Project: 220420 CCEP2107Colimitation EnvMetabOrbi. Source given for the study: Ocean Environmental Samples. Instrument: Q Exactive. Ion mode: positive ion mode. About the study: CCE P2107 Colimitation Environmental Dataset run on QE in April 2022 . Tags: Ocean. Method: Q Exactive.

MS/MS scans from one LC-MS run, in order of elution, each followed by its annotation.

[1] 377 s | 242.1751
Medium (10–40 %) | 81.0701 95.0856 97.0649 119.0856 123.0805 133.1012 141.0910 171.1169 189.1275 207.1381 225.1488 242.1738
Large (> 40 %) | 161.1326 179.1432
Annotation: Ion formula C13H24NO3+; adduct and structure open. Estimated probability 0.99.
Fragment ions: m/z 242.1738 C13H24NO3+ (precursor); m/z 225.1488 C13H21O3+ (loss of NH3); m/z 207.1381 C13H19O2+ (loss of H2O + NH3); m/z 189.1275 C13H17O+ (loss of 2 H2O + NH3); m/z 179.1432 C12H19O+ (loss of CH5NO2); m/z 171.1169 C13H15+ (loss of H9NO3); m/z 161.1326 C12H17+ (loss of CH7NO3); m/z 141.0910 C8H13O2+ (loss of C5H11NO); m/z 123.0805 C8H11O+ (loss of C5H13NO2); m/z 119.0856 C9H11+ (loss of C4H13NO3); m/z 97.0649 C6H9O+ (loss of C7H15NO2); m/z 95.0856 C7H11+ (loss of C6H13NO3); m/z 81.0701 C6H9+ (loss of C7H15NO3)

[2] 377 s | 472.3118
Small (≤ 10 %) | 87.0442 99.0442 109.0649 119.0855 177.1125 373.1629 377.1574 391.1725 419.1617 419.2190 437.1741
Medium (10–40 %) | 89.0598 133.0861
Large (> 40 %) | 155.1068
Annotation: Likely formula C21H42O10 ([M+NH4]+, ion C21H46NO10+). Estimated probability 0.94.
Fragment ions: m/z 177.1125 C8H17O4+; m/z 155.1068 C9H15O2+; m/z 99.0442 C5H7O2+; m/z 89.0598 C4H9O2+

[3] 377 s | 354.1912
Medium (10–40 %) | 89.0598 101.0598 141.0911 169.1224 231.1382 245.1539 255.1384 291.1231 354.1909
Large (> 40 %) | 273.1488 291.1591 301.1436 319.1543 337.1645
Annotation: Likely formula C18H24O6 ([M+NH4]+, ion C18H28NO6+). Estimated probability 0.97.
Fragment ions: m/z 354.1909 C18H28NO6+ (precursor); m/z 337.1645 C18H25O6+ (loss of NH3); m/z 319.1543 C18H23O5+ (loss of H2O + NH3); m/z 301.1436 C18H21O4+ (loss of 2 H2O + NH3); m/z 291.1591 C17H23O4+ (loss of CH5NO2); m/z 291.1231 C16H19O5+ (loss of C2H9NO); m/z 273.1488 C17H21O3+ (loss of CH7NO3); m/z 255.1384 C17H19O2+ (loss of CH9NO4); m/z 245.1539 C16H21O2+ (loss of C2H7NO4); m/z 231.1382 C15H19O2+ (loss of C3H9NO4); m/z 169.1224 C10H17O2+ (loss of C8H11NO4); m/z 141.0911 C8H13O2+; m/z 101.0598 C5H9O2+; m/z 89.0598 C4H9O2+

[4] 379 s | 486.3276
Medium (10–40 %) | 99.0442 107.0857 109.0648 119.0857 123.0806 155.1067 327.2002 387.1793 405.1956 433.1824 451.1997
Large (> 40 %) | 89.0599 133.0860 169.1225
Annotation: Likely formula C22H44O10 ([M+NH4]+, ion C22H48NO10+). Estimated probability 0.91.
Fragment ions: m/z 169.1225 C10H17O2+; m/z 155.1067 C9H15O2+; m/z 123.0806 C8H11O+; m/z 119.0857 C9H11+; m/z 109.0648 C7H9O+; m/z 107.0857 C8H11+; m/z 99.0442 C5H7O2+; m/z 89.0599 C4H9O2+

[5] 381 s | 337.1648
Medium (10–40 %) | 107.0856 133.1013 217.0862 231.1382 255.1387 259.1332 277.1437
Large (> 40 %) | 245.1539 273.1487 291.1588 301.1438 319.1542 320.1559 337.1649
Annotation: Ion formula C18H25O6+; adduct and structure open. Estimated probability 1.00.
Fragment ions: m/z 337.1649 C18H25O6+ (precursor); m/z 319.1542 C18H23O5+ (loss of H2O); m/z 301.1438 C18H21O4+ (loss of 2 H2O); m/z 291.1588 C17H23O4+ (loss of CH2O2); m/z 277.1437 C16H21O4+ (loss of C2H4O2); m/z 273.1487 C17H21O3+ (loss of CH2O2 + H2O); m/z 259.1332 C16H19O3+ (loss of C2H6O3); m/z 255.1387 C17H19O2+ (loss of CH6O4); m/z 245.1539 C16H21O2+ (loss of C2H4O4); m/z 231.1382 C15H19O2+ (loss of C3H6O4); m/z 217.0862 C13H13O3+ (loss of C5H12O3); m/z 107.0856 C8H11+

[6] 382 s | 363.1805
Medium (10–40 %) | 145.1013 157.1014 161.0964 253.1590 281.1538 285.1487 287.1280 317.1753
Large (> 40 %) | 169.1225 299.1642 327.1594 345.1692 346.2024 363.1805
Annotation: Ion formula C20H27O6+; adduct and structure open. Estimated probability 1.00.
Fragment ions: m/z 363.1805 C20H27O6+ (precursor); m/z 345.1692 C20H25O5+ (loss of H2O); m/z 327.1594 C20H23O4+ (loss of 2 H2O); m/z 317.1753 C19H25O4+ (loss of CH2O2); m/z 299.1642 C19H23O3+ (loss of CH2O2 + H2O); m/z 287.1280 C17H19O4+ (loss of C3H8O2); m/z 285.1487 C18H21O3+ (loss of C2H6O3); m/z 281.1538 C19H21O2+ (loss of CH6O4); m/z 253.1590 C18H21O+ (loss of C2H6O5); m/z 169.1225 C10H17O2+ (loss of C10H10O4); m/z 161.0964 C11H13O+; m/z 157.1014 C12H13+

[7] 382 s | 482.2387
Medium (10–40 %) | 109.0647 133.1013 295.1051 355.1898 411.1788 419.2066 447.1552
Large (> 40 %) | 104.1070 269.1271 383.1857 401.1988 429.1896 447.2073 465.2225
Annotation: Ion formula C24H36NO9+; adduct and structure open. Estimated probability 0.99.
Fragment ions: m/z 419.2066 C23H31O7+ (loss of CH5NO2); m/z 383.1857 C23H27O5+ (loss of CH9NO4); m/z 355.1898 C22H27O4+ (loss of C2H9NO5); m/z 295.1051 C14H17NO6+•; m/z 109.0647 C7H9O+

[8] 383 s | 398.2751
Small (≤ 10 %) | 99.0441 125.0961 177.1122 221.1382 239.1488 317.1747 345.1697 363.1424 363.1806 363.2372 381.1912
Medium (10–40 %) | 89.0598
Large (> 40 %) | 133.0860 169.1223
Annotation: Likely formula C18H36O8 ([M+NH4]+, ion C18H40NO8+). Estimated probability 0.99.
Fragment ions: m/z 363.2372 C18H35O7+ (loss of H2O + NH3); m/z 239.1488 C10H23O6+ (loss of C8H17NO2); m/z 221.1382 C10H21O5+ (loss of C8H19NO3); m/z 177.1122 C8H17O4+; m/z 169.1223 C10H17O2+; m/z 99.0441 C5H7O2+; m/z 89.0598 C4H9O2+

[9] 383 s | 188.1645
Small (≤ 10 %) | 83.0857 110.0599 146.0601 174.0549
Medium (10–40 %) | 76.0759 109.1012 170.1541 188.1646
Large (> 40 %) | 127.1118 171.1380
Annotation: Ion formula C10H22NO2+; adduct and structure open. Estimated probability 1.00.
Fragment ions: m/z 188.1646 C10H22NO2+ (precursor); m/z 171.1380 C10H19O2+ (loss of NH3); m/z 170.1541 C10H20NO+ (loss of H2O); m/z 127.1118 C8H15O+ (loss of C2H7NO); m/z 109.1012 C8H13+ (loss of C2H9NO2); m/z 76.0759 C3H10NO+ (loss of C7H12O)

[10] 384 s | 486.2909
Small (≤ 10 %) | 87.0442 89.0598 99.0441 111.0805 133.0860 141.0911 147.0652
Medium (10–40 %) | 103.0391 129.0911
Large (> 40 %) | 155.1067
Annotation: Likely formula C21H40O11 ([M+NH4]+, ion C21H44NO11+). Class: Carboxylic acids and derivatives. Estimated probability 0.95.
Fragment ions: m/z 155.1067 C9H15O2+; m/z 129.0911 C7H13O2+; m/z 103.0391 C4H7O3+; m/z 99.0441 C5H7O2+; m/z 89.0598 C4H9O2+; m/z 87.0442 C4H7O2+

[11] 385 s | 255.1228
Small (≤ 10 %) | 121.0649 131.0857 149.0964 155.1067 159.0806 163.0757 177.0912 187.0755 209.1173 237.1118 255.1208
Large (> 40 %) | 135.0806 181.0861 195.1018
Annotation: Likely formula C13H18O5 ([M+H]+, ion C13H19O5+). Estimated probability 0.93.
Fragment ions: m/z 255.1208 C13H19O5+ (precursor); m/z 209.1173 C12H17O3+ (loss of CH2O2); m/z 195.1018 C11H15O3+ (loss of C2H4O2); m/z 181.0861 C10H13O3+ (loss of C3H6O2); m/z 177.0912 C11H13O2+ (loss of C2H6O3); m/z 163.0757 C10H11O2+ (loss of C3H8O3); m/z 155.1067 C9H15O2+ (loss of C4H4O3); m/z 135.0806 C9H11O+ (loss of C4H8O4); m/z 121.0649 C8H9O+ (loss of C5H10O4)

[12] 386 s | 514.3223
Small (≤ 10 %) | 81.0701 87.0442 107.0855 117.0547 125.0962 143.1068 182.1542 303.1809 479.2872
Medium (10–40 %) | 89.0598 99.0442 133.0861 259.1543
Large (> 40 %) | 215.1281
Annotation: Likely formula C23H44O11 ([M+NH4]+, ion C23H48NO11+). Estimated probability 0.94.
Fragment ions: m/z 259.1543 C13H23O5+; m/z 215.1281 C11H19O4+; m/z 182.1542 C11H20NO+; m/z 143.1068 C8H15O2+; m/z 125.0962 C8H13O+; m/z 117.0547 C5H9O3+; m/z 107.0855 C8H11+; m/z 99.0442 C5H7O2+; m/z 89.0598 C4H9O2+; m/z 87.0442 C4H7O2+; m/z 81.0701 C6H9+

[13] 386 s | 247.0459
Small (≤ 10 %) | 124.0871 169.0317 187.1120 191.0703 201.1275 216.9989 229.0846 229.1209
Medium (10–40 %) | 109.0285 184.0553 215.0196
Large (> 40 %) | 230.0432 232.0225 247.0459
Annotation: Likely formula C10H14O3S2 ([M+H]+, ion C10H15O3S2+). Estimated probability 0.92.
Fragment ions: m/z 247.0459 C10H15O3S2+ (precursor); m/z 232.0225 C9H12O3S2+•; m/z 230.0432 C10H14O2S2+•; m/z 216.9989 C8H9O3S2+ (loss of C2H6); m/z 215.0196 C9H11O2S2+ (loss of CH4O); m/z 184.0553 C9H12O2S+•; m/z 169.0317 C8H9O2S+ (loss of C2H6OS); m/z 109.0285 C6H5O2+ (loss of C4H10OS2)

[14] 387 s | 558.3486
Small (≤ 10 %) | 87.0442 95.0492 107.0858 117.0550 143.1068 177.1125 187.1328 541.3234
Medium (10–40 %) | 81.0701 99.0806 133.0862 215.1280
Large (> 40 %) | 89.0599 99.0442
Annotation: Likely formula C25H48O12 ([M+NH4]+, ion C25H52NO12+). Estimated probability 0.94.
Fragment ions: m/z 541.3234 C25H49O12+ (loss of NH3); m/z 215.1280 C11H19O4+; m/z 187.1328 C10H19O3+; m/z 177.1125 C8H17O4+; m/z 143.1068 C8H15O2+; m/z 117.0550 C5H9O3+; m/z 107.0858 C8H11+; m/z 99.0806 C6H11O+; m/z 99.0442 C5H7O2+; m/z 95.0492 C6H7O+; m/z 89.0599 C4H9O2+; m/z 87.0442 C4H7O2+; m/z 81.0701 C6H9+

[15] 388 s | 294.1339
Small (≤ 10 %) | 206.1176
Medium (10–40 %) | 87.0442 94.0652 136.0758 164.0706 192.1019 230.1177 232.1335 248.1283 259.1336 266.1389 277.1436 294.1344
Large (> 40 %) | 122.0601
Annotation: Ion formula C15H20NO5+; adduct and structure open. Estimated probability 1.00.
Fragment ions: m/z 294.1344 C15H20NO5+ (precursor); m/z 266.1389 C14H20NO4+ (loss of CO); m/z 248.1283 C14H18NO3+ (loss of CH2O2); m/z 232.1335 C14H18NO2+ (loss of CH2O3); m/z 230.1177 C14H16NO2+ (loss of CH2O2 + H2O); m/z 206.1176 C12H16NO2+ (loss of C3H4O3); m/z 192.1019 C11H14NO2+ (loss of C4H6O3); m/z 164.0706 C9H10NO2+ (loss of C6H10O3); m/z 136.0758 C8H10NO+ (loss of C7H10O4); m/z 122.0601 C7H8NO+ (loss of C8H12O4); m/z 94.0652 C6H8N+; m/z 87.0442 C4H7O2+

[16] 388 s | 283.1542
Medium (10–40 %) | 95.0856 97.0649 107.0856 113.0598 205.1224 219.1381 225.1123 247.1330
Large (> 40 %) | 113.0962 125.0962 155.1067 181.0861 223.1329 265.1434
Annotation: Ion formula C15H23O5+; adduct and structure open. Estimated probability 1.00.
Fragment ions: m/z 265.1434 C15H21O4+ (loss of H2O); m/z 247.1330 C15H19O3+ (loss of 2 H2O); m/z 225.1123 C12H17O4+ (loss of C3H6O); m/z 223.1329 C13H19O3+ (loss of C2H4O2); m/z 219.1381 C14H19O2+ (loss of CH2O2 + H2O); m/z 205.1224 C13H17O2+ (loss of C2H6O3); m/z 181.0861 C10H13O3+ (loss of C5H10O2); m/z 155.1067 C9H15O2+ (loss of C6H8O3); m/z 125.0962 C8H13O+ (loss of C7H10O4); m/z 113.0962 C7H13O+ (loss of C8H10O4); m/z 113.0598 C6H9O2+ (loss of C9H14O3); m/z 107.0856 C8H11+ (loss of C7H12O5); m/z 97.0649 C6H9O+ (loss of C9H14O4); m/z 95.0856 C7H11+ (loss of C8H12O5)

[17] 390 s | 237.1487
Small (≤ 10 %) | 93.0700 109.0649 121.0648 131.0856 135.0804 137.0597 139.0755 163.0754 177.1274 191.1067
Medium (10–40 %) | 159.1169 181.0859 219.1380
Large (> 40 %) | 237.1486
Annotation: Likely formula C14H20O3 ([M+H]+, ion C14H21O3+). Estimated probability 0.90.
Fragment ions: m/z 237.1486 C14H21O3+ (precursor); m/z 219.1380 C14H19O2+ (loss of H2O); m/z 191.1067 C12H15O2+ (loss of C2H6O); m/z 181.0859 C10H13O3+ (loss of C4H8); m/z 177.1274 C12H17O+ (loss of C2H4O2); m/z 163.0754 C10H11O2+ (loss of C4H10O); m/z 159.1169 C12H15+ (loss of C2H6O3); m/z 139.0755 C8H11O2+ (loss of C6H10O); m/z 137.0597 C8H9O2+ (loss of C6H12O); m/z 135.0804 C9H11O+ (loss of C5H10O2); m/z 131.0856 C10H11+ (loss of C4H10O3); m/z 121.0648 C8H9O+ (loss of C6H12O2); m/z 109.0649 C7H9O+ (loss of C7H12O2); m/z 93.0700 C7H9+ (loss of C7H12O3)

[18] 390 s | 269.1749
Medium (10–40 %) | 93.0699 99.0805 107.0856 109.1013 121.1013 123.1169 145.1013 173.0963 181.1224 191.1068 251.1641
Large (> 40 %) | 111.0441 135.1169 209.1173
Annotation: Likely formula C15H24O4 ([M+H]+, ion C15H25O4+). Estimated probability 0.72.
Fragment ions: m/z 251.1641 C15H23O3+ (loss of H2O); m/z 209.1173 C12H17O3+ (loss of C3H8O); m/z 191.1068 C12H15O2+ (loss of C3H10O2); m/z 181.1224 C11H17O2+ (loss of C4H8O2); m/z 173.0963 C12H13O+ (loss of C3H12O3); m/z 135.1169 C10H15+ (loss of C5H10O4); m/z 123.1169 C9H15+ (loss of C6H10O4); m/z 111.0441 C6H7O2+ (loss of C9H18O2); m/z 109.1013 C8H13+ (loss of C7H12O4); m/z 107.0856 C8H11+ (loss of C7H14O4); m/z 99.0805 C6H11O+ (loss of C9H14O3); m/z 93.0699 C7H9+ (loss of C8H16O4)

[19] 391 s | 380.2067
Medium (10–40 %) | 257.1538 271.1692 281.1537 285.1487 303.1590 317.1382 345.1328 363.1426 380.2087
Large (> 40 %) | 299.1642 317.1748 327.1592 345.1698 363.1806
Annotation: Likely formula C20H26O6 ([M+NH4]+, ion C20H30NO6+). Estimated probability 0.98.
Fragment ions: m/z 380.2087 C20H30NO6+ (precursor); m/z 363.1806 C20H27O6+ (loss of NH3); m/z 345.1698 C20H25O5+ (loss of H2O + NH3); m/z 327.1592 C20H23O4+ (loss of 2 H2O + NH3); m/z 317.1748 C19H25O4+ (loss of CH5NO2); m/z 317.1382 C18H21O5+ (loss of C2H9NO); m/z 303.1590 C18H23O4+ (loss of C2H7NO2); m/z 299.1642 C19H23O3+ (loss of CH7NO3); m/z 285.1487 C18H21O3+ (loss of C2H9NO3); m/z 281.1537 C19H21O2+ (loss of CH9NO4); m/z 271.1692 C18H23O2+ (loss of C2H7NO4); m/z 257.1538 C17H21O2+ (loss of C3H9NO4)

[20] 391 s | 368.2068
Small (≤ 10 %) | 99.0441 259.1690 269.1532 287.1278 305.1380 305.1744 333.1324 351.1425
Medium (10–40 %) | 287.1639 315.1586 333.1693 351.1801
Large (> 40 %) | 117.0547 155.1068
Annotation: Likely formula C19H26O6 ([M+NH4]+, ion C19H30NO6+). Estimated probability 0.85.
Fragment ions: m/z 351.1801 C19H27O6+ (loss of NH3); m/z 333.1693 C19H25O5+ (loss of H2O + NH3); m/z 315.1586 C19H23O4+ (loss of 2 H2O + NH3); m/z 305.1744 C18H25O4+ (loss of CH5NO2); m/z 305.1380 C17H21O5+ (loss of C2H9NO); m/z 287.1639 C18H23O3+ (loss of CH7NO3); m/z 287.1278 C17H19O4+ (loss of C2H11NO2); m/z 269.1532 C18H21O2+ (loss of CH9NO4); m/z 259.1690 C17H23O2+ (loss of C2H7NO4); m/z 155.1068 C9H15O2+; m/z 117.0547 C5H9O3+; m/z 99.0441 C5H7O2+

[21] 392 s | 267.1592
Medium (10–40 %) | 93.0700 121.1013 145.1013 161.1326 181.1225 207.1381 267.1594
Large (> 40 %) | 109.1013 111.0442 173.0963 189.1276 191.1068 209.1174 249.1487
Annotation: Ion formula C15H23O4+; adduct and structure open. Estimated probability 1.00.
Fragment ions: m/z 267.1594 C15H23O4+ (precursor); m/z 249.1487 C15H21O3+ (loss of H2O); m/z 209.1174 C12H17O3+ (loss of C3H6O); m/z 207.1381 C13H19O2+ (loss of C2H4O2); m/z 191.1068 C12H15O2+ (loss of C3H8O2); m/z 189.1276 C13H17O+ (loss of C2H6O3); m/z 181.1225 C11H17O2+ (loss of C4H6O2); m/z 173.0963 C12H13O+ (loss of C3H10O3); m/z 161.1326 C12H17+ (loss of C3H6O4); m/z 111.0442 C6H7O2+ (loss of C9H16O2); m/z 109.1013 C8H13+ (loss of C7H10O4); m/z 93.0700 C7H9+ (loss of C8H14O4)

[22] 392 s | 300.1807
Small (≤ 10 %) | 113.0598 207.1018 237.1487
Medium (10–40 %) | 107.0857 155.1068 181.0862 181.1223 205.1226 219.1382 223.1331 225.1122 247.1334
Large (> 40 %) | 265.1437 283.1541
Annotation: Likely formula C15H22O5 ([M+NH4]+, ion C15H26NO5+). Estimated probability 0.98.
Fragment ions: m/z 283.1541 C15H23O5+ (loss of NH3); m/z 265.1437 C15H21O4+ (loss of H2O + NH3); m/z 247.1334 C15H19O3+ (loss of 2 H2O + NH3); m/z 237.1487 C14H21O3+ (loss of CH5NO2); m/z 225.1122 C12H17O4+ (loss of C3H9NO); m/z 223.1331 C13H19O3+ (loss of C2H7NO2); m/z 219.1382 C14H19O2+ (loss of CH7NO3); m/z 207.1018 C12H15O3+ (loss of C3H11NO2); m/z 205.1226 C13H17O2+ (loss of C2H9NO3); m/z 181.1223 C11H17O2+ (loss of C4H9NO3); m/z 181.0862 C10H13O3+ (loss of C5H13NO2); m/z 155.1068 C9H15O2+ (loss of C6H11NO3); m/z 113.0598 C6H9O2+ (loss of C9H17NO3); m/z 107.0857 C8H11+ (loss of C7H15NO5)

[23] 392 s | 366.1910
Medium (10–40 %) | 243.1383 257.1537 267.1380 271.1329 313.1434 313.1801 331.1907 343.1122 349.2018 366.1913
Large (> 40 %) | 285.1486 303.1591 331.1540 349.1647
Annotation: Ion formula C19H28NO6+; adduct and structure open. Estimated probability 1.00.
Fragment ions: m/z 366.1913 C19H28NO6+ (precursor); m/z 349.1647 C19H25O6+ (loss of NH3); m/z 331.1540 C19H23O5+ (loss of H2O + NH3); m/z 313.1434 C19H21O4+ (loss of 2 H2O + NH3); m/z 303.1591 C18H23O4+ (loss of CH5NO2); m/z 285.1486 C18H21O3+ (loss of CH7NO3); m/z 271.1329 C17H19O3+ (loss of C2H9NO3); m/z 267.1380 C18H19O2+ (loss of CH9NO4); m/z 257.1537 C17H21O2+ (loss of C2H7NO4); m/z 243.1383 C16H19O2+ (loss of C3H9NO4)

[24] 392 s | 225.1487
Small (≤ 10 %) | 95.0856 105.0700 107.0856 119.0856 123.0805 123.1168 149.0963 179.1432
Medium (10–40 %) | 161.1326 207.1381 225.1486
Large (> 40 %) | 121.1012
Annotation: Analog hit: 2-Methyl-3-methoxy-4-phenylbutyric acid | COC(Cc1ccccc1)C(C)C(=O)O | [M+H]+ | delta +16.0313 | +CH4. Ion C13H21O3+, neutral C13H20O3. Treat the relationship as a lead only.
Fragment ions: m/z 225.1486 C13H21O3+ (precursor); m/z 207.1381 C13H19O2+ (loss of H2O); m/z 179.1432 C12H19O+ (loss of CH2O2); m/z 161.1326 C12H17+ (loss of CH2O2 + H2O); m/z 149.0963 C10H13O+ (loss of C3H8O2); m/z 123.1168 C9H15+ (loss of C4H6O3); m/z 123.0805 C8H11O+ (loss of C5H10O2); m/z 119.0856 C9H11+ (loss of C4H10O3); m/z 107.0856 C8H11+ (loss of C5H10O3); m/z 105.0700 C8H9+ (loss of C5H12O3); m/z 95.0856 C7H11+ (loss of C6H10O3)

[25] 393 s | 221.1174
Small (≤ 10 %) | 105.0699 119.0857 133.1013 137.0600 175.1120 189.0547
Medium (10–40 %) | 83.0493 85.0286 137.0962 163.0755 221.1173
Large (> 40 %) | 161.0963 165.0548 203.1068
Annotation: Ion formula C13H17O3+; adduct and structure open. Estimated probability 1.00.
Fragment ions: m/z 221.1173 C13H17O3+ (precursor); m/z 203.1068 C13H15O2+ (loss of H2O); m/z 175.1120 C12H15O+ (loss of CH2O2); m/z 165.0548 C9H9O3+ (loss of C4H8); m/z 163.0755 C10H11O2+ (loss of C3H6O); m/z 161.0963 C11H13O+ (loss of C2H4O2); m/z 137.0962 C9H13O+ (loss of C4H4O2); m/z 119.0857 C9H11+ (loss of C4H6O3); m/z 85.0286 C4H5O2+ (loss of C9H12O); m/z 83.0493 C5H7O+ (loss of C8H10O2)

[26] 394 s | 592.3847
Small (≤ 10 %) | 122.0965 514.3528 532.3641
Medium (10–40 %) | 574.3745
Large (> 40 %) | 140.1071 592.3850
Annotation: Ion formula C33H54NO8+; adduct and structure open. Estimated probability 0.91.
Fragment ions: m/z 592.3850 C33H54NO8+ (precursor); m/z 574.3745 C33H52NO7+ (loss of H2O); m/z 532.3641 C31H50NO6+ (loss of C2H4O2); m/z 140.1071 C8H14NO+; m/z 122.0965 C8H12N+

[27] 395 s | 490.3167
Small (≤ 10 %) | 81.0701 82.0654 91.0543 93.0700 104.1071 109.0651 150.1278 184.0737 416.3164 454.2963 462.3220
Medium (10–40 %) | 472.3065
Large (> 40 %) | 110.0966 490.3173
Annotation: Ion formula C28H44NO6+; adduct and structure open. Estimated probability 1.00.
Fragment ions: m/z 490.3173 C28H44NO6+ (precursor); m/z 472.3065 C28H42NO5+ (loss of H2O); m/z 416.3164 C26H42NO3+ (loss of C2H2O3); m/z 110.0966 C7H12N+; m/z 93.0700 C7H9+

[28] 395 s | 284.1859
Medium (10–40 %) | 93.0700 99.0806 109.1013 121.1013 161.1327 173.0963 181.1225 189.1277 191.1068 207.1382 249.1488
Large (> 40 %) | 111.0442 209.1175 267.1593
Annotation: Likely formula C15H22O4 ([M+NH4]+, ion C15H26NO4+). Estimated probability 1.00.
Fragment ions: m/z 267.1593 C15H23O4+ (loss of NH3); m/z 249.1488 C15H21O3+ (loss of H2O + NH3); m/z 209.1175 C12H17O3+ (loss of C3H9NO); m/z 207.1382 C13H19O2+ (loss of C2H7NO2); m/z 191.1068 C12H15O2+ (loss of C3H11NO2); m/z 189.1277 C13H17O+ (loss of C2H9NO3); m/z 181.1225 C11H17O2+ (loss of C4H9NO2); m/z 173.0963 C12H13O+ (loss of C3H13NO3); m/z 161.1327 C12H17+ (loss of C3H9NO4); m/z 111.0442 C6H7O2+ (loss of C9H19NO2); m/z 109.1013 C8H13+ (loss of C7H13NO4); m/z 99.0806 C6H11O+ (loss of C9H15NO3); m/z 93.0700 C7H9+ (loss of C8H17NO4)

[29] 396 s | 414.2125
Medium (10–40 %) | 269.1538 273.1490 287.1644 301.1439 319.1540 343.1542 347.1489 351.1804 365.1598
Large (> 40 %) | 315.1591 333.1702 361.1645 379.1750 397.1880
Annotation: Likely formula C20H28O8 ([M+NH4]+, ion C20H32NO8+). Estimated probability 0.98.
Fragment ions: m/z 379.1750 C20H27O7+ (loss of H2O + NH3); m/z 365.1598 C19H25O7+ (loss of CH7NO); m/z 361.1645 C20H25O6+ (loss of 2 H2O + NH3); m/z 351.1804 C19H27O6+ (loss of CH5NO2); m/z 347.1489 C19H23O6+ (loss of CH9NO2); m/z 343.1542 C20H23O5+ (loss of H9NO3); m/z 333.1702 C19H25O5+ (loss of CH7NO3); m/z 319.1540 C18H23O5+ (loss of C2H9NO3); m/z 315.1591 C19H23O4+ (loss of CH9NO4); m/z 301.1439 C18H21O4+ (loss of C2H11NO4); m/z 287.1644 C18H23O3+ (loss of C2H9NO5); m/z 273.1490 C17H21O3+ (loss of C3H11NO5); m/z 269.1538 C18H21O2+ (loss of C2H11NO6)

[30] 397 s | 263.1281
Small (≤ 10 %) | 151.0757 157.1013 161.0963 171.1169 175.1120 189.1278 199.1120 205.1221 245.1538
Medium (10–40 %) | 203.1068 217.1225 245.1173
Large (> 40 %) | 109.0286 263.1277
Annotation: Ion formula C15H19O4+; adduct and structure open. Estimated probability 1.00.
Fragment ions: m/z 263.1277 C15H19O4+ (precursor); m/z 245.1173 C15H17O3+ (loss of H2O); m/z 217.1225 C14H17O2+ (loss of CH2O2); m/z 205.1221 C13H17O2+ (loss of C2H2O2); m/z 203.1068 C13H15O2+ (loss of C2H4O2); m/z 199.1120 C14H15O+ (loss of CH2O2 + H2O); m/z 189.1278 C13H17O+ (loss of C2H2O3); m/z 175.1120 C12H15O+ (loss of C3H4O3); m/z 171.1169 C13H15+ (loss of C2H4O4); m/z 161.0963 C11H13O+ (loss of C4H6O3); m/z 157.1013 C12H13+ (loss of C3H6O4); m/z 151.0757 C9H11O2+ (loss of C6H8O2); m/z 109.0286 C6H5O2+ (loss of C9H14O2)
